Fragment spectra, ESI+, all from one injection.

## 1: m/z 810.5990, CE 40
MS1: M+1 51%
MAJOR, > 50 %: 184.073 [C5H15NO4P+]; 86.096 [C5H12N+]. MODERATE, 10–50 %: 125.000 [C2H6O4P+]; 60.081 [C3H10N+]. MINOR, ≤ 10 %: 98.984 [H4O4P+]; 71.073.
Result: PC 38:4, C46H84NO8P, [M+H]+; phosphatidylcholine by its class-specific fragments. It comes off at 818 s.

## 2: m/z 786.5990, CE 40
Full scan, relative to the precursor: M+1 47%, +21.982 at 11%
MAJOR, > 50 %: 184.073 [C5H15NO4P+]; 86.096 [C5H12N+]. MODERATE, 10–50 %: 125.000 [C2H6O4P+]; 60.081 [C3H10N+]. MINOR, ≤ 10 %: 71.073; 98.984 [H4O4P+].
Result: phosphatidylcholine; PC 36:2; C44H84NO8P; [M+H]+. It comes off at 825 s.

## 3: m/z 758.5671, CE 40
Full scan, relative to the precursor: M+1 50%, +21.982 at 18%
MAJOR, > 50 %: 184.073 [C5H15NO4P+]; 86.096 [C5H12N+]. MODERATE, 10–50 %: 125.000 [C2H6O4P+]; 60.081 [C3H10N+]. MINOR, ≤ 10 %: 59.049 [C3H7O+]; 71.073; 89.060; 98.984 [H4O4P+]; 185.077.
Result: Lipid: PC 34:2 (C42H80NO8P, [M+H]+). It comes off at 825 s.

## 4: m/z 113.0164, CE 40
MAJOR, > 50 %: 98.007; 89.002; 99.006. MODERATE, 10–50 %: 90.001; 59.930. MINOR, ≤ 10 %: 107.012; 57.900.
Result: No confident match or formula. It comes off at 822 s.

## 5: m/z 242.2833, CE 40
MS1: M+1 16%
MAJOR, > 50 %: 242.283 [precursor]; 57.070 [C4H9+]. MODERATE, 10–50 %: 92.076; 71.086 [C5H11+]; 110.971. MINOR, ≤ 10 %: 85.101 [C6H13+].
Result: The ion is C16H36N+. Likely class: Organonitrogen compounds. Confidence 1.00. It comes off at 816 s.

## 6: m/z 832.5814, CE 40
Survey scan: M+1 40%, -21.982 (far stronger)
MAJOR, > 50 %: 86.097 [C5H12N+]; 184.073. MODERATE, 10–50 %: 89.060; 649.508; 125.000; 773.519; 146.982 [C2H5NaO4P+]; 747.577; 407.466; 59.049 [C3H7O+]; 367.370; 67.920.
Result: The ion is C46H84NNaO8P+. Another ion of the same compound would help confirm this. Confidence 0.97. It comes off at 819 s.

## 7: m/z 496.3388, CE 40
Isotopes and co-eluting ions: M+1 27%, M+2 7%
MAJOR, > 50 %: 184.073 [C5H15NO4P+]; 104.107 [C5H14NO+]; 86.096 [C5H12N+]. MODERATE, 10–50 %: 125.000 [C2H6O4P+]; 496.339 [precursor]; 60.081 [C3H10N+]; 71.073. MINOR, ≤ 10 %: 57.070 [C4H9+]; 478.329 [C24H49NO6P+]; 98.984 [H4O4P+].
Result: [M+H]+ of LPC 16:0, C24H50NO7P (rule-based lipid annotation). It comes off at 824 s.

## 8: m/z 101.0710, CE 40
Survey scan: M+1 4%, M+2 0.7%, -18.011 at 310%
MAJOR, > 50 %: 60.045 [C2H6NO+]. MODERATE, 10–50 %: 59.061 [C2H7N2+].
Result: The ion is C4H9N2O+. Confidence 1.00. It comes off at 822 s.

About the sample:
Species: Canis lupus familiaris
Instrument: Thermo Q Exactive Orbitrap
Material: serum
Run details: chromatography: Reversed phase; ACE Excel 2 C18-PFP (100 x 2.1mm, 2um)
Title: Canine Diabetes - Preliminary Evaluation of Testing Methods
